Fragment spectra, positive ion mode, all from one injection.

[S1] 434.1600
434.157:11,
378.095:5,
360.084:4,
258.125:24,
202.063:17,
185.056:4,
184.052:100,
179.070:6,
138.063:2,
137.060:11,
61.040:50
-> No confident match or formula. tR 2.0 min.

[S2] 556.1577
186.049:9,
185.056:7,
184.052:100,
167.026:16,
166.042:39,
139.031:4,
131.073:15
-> Formula only (level 4): C24H22FN7O8, [M+H]+. tR 2.0 min.
Fragment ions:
  131.073 C4H8FN4+
  166.042 C7H5FN3O+
  167.026 C7H4FN2O2+
  184.052 C7H7FN3O2+

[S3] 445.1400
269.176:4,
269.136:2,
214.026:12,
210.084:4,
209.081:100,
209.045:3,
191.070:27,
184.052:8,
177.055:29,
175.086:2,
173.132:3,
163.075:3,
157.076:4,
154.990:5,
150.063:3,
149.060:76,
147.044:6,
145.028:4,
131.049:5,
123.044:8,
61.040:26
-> No confident match or formula. tR 2.0 min.

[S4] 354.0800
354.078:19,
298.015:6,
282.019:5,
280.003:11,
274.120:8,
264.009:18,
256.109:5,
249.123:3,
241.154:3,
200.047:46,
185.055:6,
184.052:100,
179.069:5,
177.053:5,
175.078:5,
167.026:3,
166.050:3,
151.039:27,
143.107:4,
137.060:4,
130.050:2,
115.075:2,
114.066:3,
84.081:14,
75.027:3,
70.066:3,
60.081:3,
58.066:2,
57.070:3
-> Not annotated. tR 2.1 min.

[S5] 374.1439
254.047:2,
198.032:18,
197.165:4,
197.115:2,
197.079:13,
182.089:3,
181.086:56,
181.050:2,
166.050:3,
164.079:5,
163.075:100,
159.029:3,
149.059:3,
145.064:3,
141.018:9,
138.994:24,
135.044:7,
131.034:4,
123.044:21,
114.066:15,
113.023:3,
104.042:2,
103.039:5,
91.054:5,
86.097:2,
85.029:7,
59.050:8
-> C16H24NO9+; most likely C16H20O9 as [M+NH4]+. No structure assigned. Class: Organooxygen compounds. tR 2.2 min.
Fragment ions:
  59.050 C3H7O+
  85.029 C4H5O2+
  91.054 C7H7+
  103.039 C4H7O3+
  123.044 C7H7O2+
  135.044 C8H7O2+
  141.018 C6H5O4+
  163.075 C10H11O2+
  181.086 C10H13O3+ (loss of C6H11NO6)

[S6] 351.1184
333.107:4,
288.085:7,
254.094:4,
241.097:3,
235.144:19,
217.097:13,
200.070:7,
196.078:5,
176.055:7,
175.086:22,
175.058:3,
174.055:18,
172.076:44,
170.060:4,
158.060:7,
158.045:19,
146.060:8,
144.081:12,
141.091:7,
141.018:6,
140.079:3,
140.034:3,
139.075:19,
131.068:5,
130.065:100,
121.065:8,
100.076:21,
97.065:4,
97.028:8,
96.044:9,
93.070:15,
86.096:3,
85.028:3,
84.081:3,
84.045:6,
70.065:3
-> C16H19N2O7+; most likely C16H18N2O7 as [M+H]+. No structure assigned. tR 2.2 min.
Fragment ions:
  84.045 C4H6NO+
  93.070 C7H9+
  96.044 C5H6NO+
  97.028 C5H5O2+
  97.065 C6H9O+
  100.076 C5H10NO+
  121.065 C8H9O+
  130.065 C9H8N+
  139.075 C8H11O2+
  141.018 C6H5O4+
  141.091 C8H13O2+
  144.081 C10H10N+
  146.060 C9H8NO+
  158.045 C6H8NO4+ (loss of C10H11NO3)
  158.060 C10H8NO+ (loss of C6H11NO6)
  170.060 C11H8NO+ (loss of C5H11NO6)
  172.076 C11H10NO+ (loss of C5H9NO6)
  174.055 C10H8NO2+ (loss of C6H11NO5)
  175.086 C10H11N2O+ (loss of C6H8O6)
  176.055 C6H10NO5+ (loss of C10H9NO2)
  200.070 C12H10NO2+ (loss of C4H9NO5)
  217.097 C12H13N2O2+ (loss of C4H6O5)
  235.144 C13H19N2O2+ (loss of C3O5)
  288.085 C15H14NO5+ (loss of CH5NO2)

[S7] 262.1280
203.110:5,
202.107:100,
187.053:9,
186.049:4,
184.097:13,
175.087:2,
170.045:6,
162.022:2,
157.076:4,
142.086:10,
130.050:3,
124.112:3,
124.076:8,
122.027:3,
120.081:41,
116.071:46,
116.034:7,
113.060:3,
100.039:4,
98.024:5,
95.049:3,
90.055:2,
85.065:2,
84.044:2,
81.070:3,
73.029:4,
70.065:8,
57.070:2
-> C11H20NO6+; most likely C11H19NO6 as [M+H]+. No structure assigned. Class: Carboxylic acids and derivatives. tR 2.2 min.
Chance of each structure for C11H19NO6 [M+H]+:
  CC(=O)OCC(C)(C)C(O)C(=O)NCCC(=O)O (in silico), p=0.12
  CC(=O)OC(=O)CCNC(=O)C(O)C(C)(C)CO, p=0.05
  none of these, p=0.83
Fragment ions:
  70.065 C4H8N+ (loss of C7H12O6)
  98.024 C4H4NO2+ (loss of C7H16O4)
  116.034 C4H6NO3+ (loss of C7H14O3)
  116.071 C5H10NO2+ (loss of C6H10O4)
  120.081 C8H10N+ (loss of C3H10O6)
  124.076 C7H10NO+ (loss of C4H10O5)
  142.086 C7H12NO2+ (loss of C4H8O4)
  184.097 C9H14NO3+ (loss of C2H6O3)
  202.107 C9H16NO4+ (loss of C2H4O2)

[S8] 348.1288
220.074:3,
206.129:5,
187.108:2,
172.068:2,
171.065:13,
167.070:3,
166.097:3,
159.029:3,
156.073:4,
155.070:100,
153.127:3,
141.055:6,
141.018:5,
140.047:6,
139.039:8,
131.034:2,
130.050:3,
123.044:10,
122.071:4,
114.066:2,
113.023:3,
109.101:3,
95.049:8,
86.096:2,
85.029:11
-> Composition C14H22NO9+; not identified further. Class: Organooxygen compounds. tR 2.2 min.
Fragment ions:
  85.029 C4H5O2+
  95.049 C6H7O+
  123.044 C7H7O2+
  139.039 C7H7O3+
  141.018 C6H5O4+
  141.055 C7H9O3+
  155.070 C8H11O3+ (loss of C6H11NO6)
  171.065 C8H11O4+ (loss of C6H11NO5)

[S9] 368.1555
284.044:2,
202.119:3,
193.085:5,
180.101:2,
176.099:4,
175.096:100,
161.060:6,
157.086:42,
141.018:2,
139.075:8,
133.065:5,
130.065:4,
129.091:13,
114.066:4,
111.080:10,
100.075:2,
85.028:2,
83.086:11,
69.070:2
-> C14H26NO10+; most likely C14H22O10 as [M+NH4]+. No structure assigned. tR 2.2 min.
Chance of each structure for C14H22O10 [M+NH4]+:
  O=C(O)CCCCCCC(=O)OC1OC(C(=O)O)C(O)C(O)C1O (in silico), p=0.16
  none of these, p=0.84
Fragment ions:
  83.086 C6H11+
  111.080 C7H11O+
  129.091 C7H13O2+
  133.065 C9H9O+
  139.075 C8H11O2+
  157.086 C8H13O3+
  161.060 C10H9O2+
  175.096 C8H15O4+ (loss of C6H11NO6)
  193.085 C11H13O3+ (loss of C3H13NO7)

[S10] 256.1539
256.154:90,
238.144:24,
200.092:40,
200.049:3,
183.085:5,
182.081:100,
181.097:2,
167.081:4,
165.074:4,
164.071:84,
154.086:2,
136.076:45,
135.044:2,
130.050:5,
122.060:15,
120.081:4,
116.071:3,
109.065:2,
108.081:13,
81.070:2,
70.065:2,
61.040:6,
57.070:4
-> Best ion formula, uncertain: C13H22NO4+. tR 2.2 min.
Fragment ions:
  57.070 C4H9+ (loss of C9H13NO4)
  108.081 C7H10N+ (loss of C6H12O4)
  122.060 C7H8NO+ (loss of C6H14O3)
  130.050 C5H8NO3+ (loss of C8H14O)
  136.076 C8H10NO+ (loss of C5H12O3)
  182.081 C9H12NO3+ (loss of C4H10O)
  200.092 C9H14NO4+ (loss of C4H8)
  238.144 C13H20NO3+ (loss of H2O)
  256.154 C13H22NO4+ (precursor)

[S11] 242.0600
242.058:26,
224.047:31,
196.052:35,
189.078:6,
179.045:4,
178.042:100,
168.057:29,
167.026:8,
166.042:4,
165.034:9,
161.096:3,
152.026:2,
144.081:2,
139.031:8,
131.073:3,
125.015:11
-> No confident match or formula. tR 2.2 min.

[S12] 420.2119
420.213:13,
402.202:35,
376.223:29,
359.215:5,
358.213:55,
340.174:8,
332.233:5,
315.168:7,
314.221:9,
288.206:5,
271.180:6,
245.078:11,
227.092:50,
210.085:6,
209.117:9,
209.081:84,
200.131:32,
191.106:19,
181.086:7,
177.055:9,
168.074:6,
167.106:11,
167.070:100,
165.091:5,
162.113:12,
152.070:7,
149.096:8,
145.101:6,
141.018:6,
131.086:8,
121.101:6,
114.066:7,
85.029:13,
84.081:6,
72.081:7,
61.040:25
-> Best formula C21H29N3O6 as [M+H]+; not identified further. tR 2.3 min.
Fragment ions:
  72.081 C4H10N+
  84.081 C5H10N+
  85.029 C4H5O2+
  114.066 C4H8N3O+
  121.101 C9H13+
  131.086 C10H11+
  141.018 C6H5O4+
  145.101 C11H13+
  149.096 C10H13O+
  152.070 C8H10NO2+
  162.113 C7H16NO3+
  165.091 C10H13O2+
  167.070 C9H11O3+
  167.106 C10H15O2+
  177.055 C10H9O3+
  181.086 C10H13O3+
  191.106 C12H15O2+
  200.131 C13H16N2+•
  209.081 C11H13O4+
  209.117 C12H17O3+
  227.092 C11H15O5+ (loss of C10H15N3O)
  245.078 C12H11N3O3+•
  271.180 C17H23N2O+ (loss of C4H7NO5)
  288.206 C17H26N3O+ (loss of C4H4O5)
  314.221 C19H28N3O+ (loss of C2H2O5)
  332.233 C19H30N3O2+ (loss of C2O4)
  340.174 C17H26NO6+ (loss of C4H4N2)
  358.213 C20H28N3O3+ (loss of CH2O3)
  376.223 C20H30N3O4+ (loss of CO2)
  402.202 C21H28N3O5+ (loss of H2O)
  420.213 C21H30N3O6+ (precursor)

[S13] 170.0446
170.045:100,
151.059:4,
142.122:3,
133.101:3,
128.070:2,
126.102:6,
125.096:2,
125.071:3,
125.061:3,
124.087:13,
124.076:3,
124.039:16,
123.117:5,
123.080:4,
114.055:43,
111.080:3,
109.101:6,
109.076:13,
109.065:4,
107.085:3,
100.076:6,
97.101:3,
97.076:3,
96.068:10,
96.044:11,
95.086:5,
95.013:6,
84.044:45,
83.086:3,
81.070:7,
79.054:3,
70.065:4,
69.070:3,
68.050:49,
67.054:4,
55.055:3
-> Composition C7H8NO4+; not identified further. tR 2.3 min.
Fragment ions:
  55.055 C4H7+ (loss of C3HNO4)
  67.054 C5H7+ (loss of C2HNO4)
  68.050 C4H6N+ (loss of C3H2O4)
  70.065 C4H8N+ (loss of C3O4)
  79.054 C6H7+ (loss of CHNO4)
  84.044 C4H6NO+ (loss of C3H2O3)
  95.013 C5H3O2+ (loss of C2H5NO2)
  96.044 C5H6NO+ (loss of C2H2O3)
  114.055 C5H8NO2+ (loss of C2O2)
  124.039 C6H6NO2+ (loss of CH2O2)
  170.045 C7H8NO4+ (precursor)

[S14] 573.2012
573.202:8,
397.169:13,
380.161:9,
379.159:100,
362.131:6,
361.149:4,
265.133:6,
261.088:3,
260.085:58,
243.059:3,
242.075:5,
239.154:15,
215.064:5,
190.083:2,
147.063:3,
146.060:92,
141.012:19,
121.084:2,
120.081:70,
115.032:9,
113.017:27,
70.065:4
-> C27H33N4O8S+; most likely C27H32N4O8S as [M+H]+. No structure assigned. Class: Benzene and substituted derivatives. tR 2.3 min.
Chance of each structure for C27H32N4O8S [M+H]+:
  Nc1nc(CC(=O)Nc2ccc(CCNCC(OC3OC(C(=O)O)C(O)C(O)C3O)c3ccccc3)cc2)cs1, p=0.30
  Nc1nc(CC(=O)Nc2ccc(CCN(CC(O)c3ccccc3)C3OC(C(=O)O)C(O)C(O)C3O)cc2)cs1 (in silico), p=0.10
  O=C(Cc1csc(NC2OC(C(=O)O)C(O)C(O)C2O)n1)Nc1ccc(CCNCC(O)c2ccccc2)cc1, p=0.06
  none of these, p=0.54
Fragment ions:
  70.065 C4H8N+
  113.017 C4H5N2S+
  115.032 C4H7N2S+
  120.081 C8H10N+
  141.012 C5H5N2OS+
  146.060 C9H8NO+
  215.064 C12H11N2S+
  242.075 C13H12N3S+
  260.085 C13H14N3OS+
  362.131 C21H20N3OS+
  397.169 C21H25N4O2S+ (loss of C6H8O6)
  573.202 C27H33N4O8S+ (precursor)

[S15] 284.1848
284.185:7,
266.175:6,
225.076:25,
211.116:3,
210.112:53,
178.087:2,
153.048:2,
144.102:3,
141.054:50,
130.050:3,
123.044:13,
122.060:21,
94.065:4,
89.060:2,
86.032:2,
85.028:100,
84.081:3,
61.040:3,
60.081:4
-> Composition C15H26NO4+; not identified further. Class: Fatty Acyls. tR 2.3 min.
Fragment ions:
  60.081 C3H10N+
  85.028 C4H5O2+ (loss of C11H21NO2)
  94.065 C6H8N+ (loss of C9H18O4)
  122.060 C7H8NO+ (loss of C8H18O3)
  123.044 C7H7O2+ (loss of C8H19NO2)
  141.054 C7H9O3+ (loss of C8H17NO)
  210.112 C11H16NO3+ (loss of C4H10O)
  266.175 C15H24NO3+ (loss of H2O)
  284.185 C15H26NO4+ (precursor)

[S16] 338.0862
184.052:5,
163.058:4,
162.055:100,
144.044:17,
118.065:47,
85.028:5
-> C15H16NO8+; most likely C15H15NO8 as [M+H]+. No structure assigned. tR 2.4 min.
Fragment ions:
  85.028 C4H5O2+
  118.065 C8H8N+
  144.044 C9H6NO+ (loss of C6H10O7)
  162.055 C9H8NO2+ (loss of C6H8O6)

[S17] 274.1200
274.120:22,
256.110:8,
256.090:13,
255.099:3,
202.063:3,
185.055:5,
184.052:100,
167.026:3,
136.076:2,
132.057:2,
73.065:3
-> C13H21ClNO3+; most likely C13H20ClNO3 as [M+H]+. No structure assigned. tR 2.5 min.
Fragment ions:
  184.052 C9H11ClNO+ (loss of C4H10O2)
  256.110 C13H19ClNO2+ (loss of H2O)
  274.120 C13H21ClNO3+ (precursor)

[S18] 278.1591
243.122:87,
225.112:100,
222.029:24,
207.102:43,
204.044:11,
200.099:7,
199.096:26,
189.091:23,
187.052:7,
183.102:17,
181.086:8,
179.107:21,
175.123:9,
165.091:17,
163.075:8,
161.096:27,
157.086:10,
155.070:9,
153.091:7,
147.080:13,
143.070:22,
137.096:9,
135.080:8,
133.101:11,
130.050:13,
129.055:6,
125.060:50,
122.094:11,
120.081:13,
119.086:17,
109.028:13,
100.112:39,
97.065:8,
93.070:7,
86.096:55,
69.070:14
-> Composition C12H24NO6+; not identified further. tR 2.5 min.
Fragment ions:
  69.070 C5H9+
  93.070 C7H9+ (loss of C5H15NO6)
  97.065 C6H9O+ (loss of C6H15NO5)
  109.028 C6H5O2+ (loss of C6H19NO4)
  119.086 C9H11+ (loss of C3H13NO6)
  125.060 C7H9O2+ (loss of C5H15NO4)
  129.055 C6H9O3+ (loss of C6H15NO3)
  133.101 C10H13+ (loss of C2H11NO6)
  135.080 C9H11O+ (loss of C3H13NO5)
  137.096 C9H13O+ (loss of C3H11NO5)
  143.070 C7H11O3+ (loss of C5H13NO3)
  147.080 C10H11O+ (loss of C2H13NO5)
  153.091 C9H13O2+ (loss of C3H11NO4)
  157.086 C8H13O3+ (loss of C4H11NO3)
  161.096 C11H13O+ (loss of CH11NO5)
  163.075 C10H11O2+ (loss of C2H13NO4)
  165.091 C10H13O2+ (loss of C2H11NO4)
  179.107 C11H15O2+ (loss of CH9NO4)
  181.086 C10H13O3+ (loss of C2H11NO3)
  183.102 C10H15O3+ (loss of C2H9NO3)
  189.091 C12H13O2+ (loss of H11NO4)
  199.096 C10H15O4+ (loss of C2H9NO2)
  207.102 C12H15O3+ (loss of H9NO3)
  225.112 C12H17O4+ (loss of 2 H2O + NH3)
  243.122 C12H19O5+ (loss of H2O + NH3)

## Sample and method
Organism: Homo sapiens
Instrument: Q Exactive
Preparation in this study: Urine analyzed by C18 reversed-phase UHPLC on a Q Exactive mass spectrometer in positive ionization mode.
Material: urine
Clinical group: healthy
Method: C18 RP-UHPLC positive mode, Q Exactive
Study: SEED Grants - - Urine
Repository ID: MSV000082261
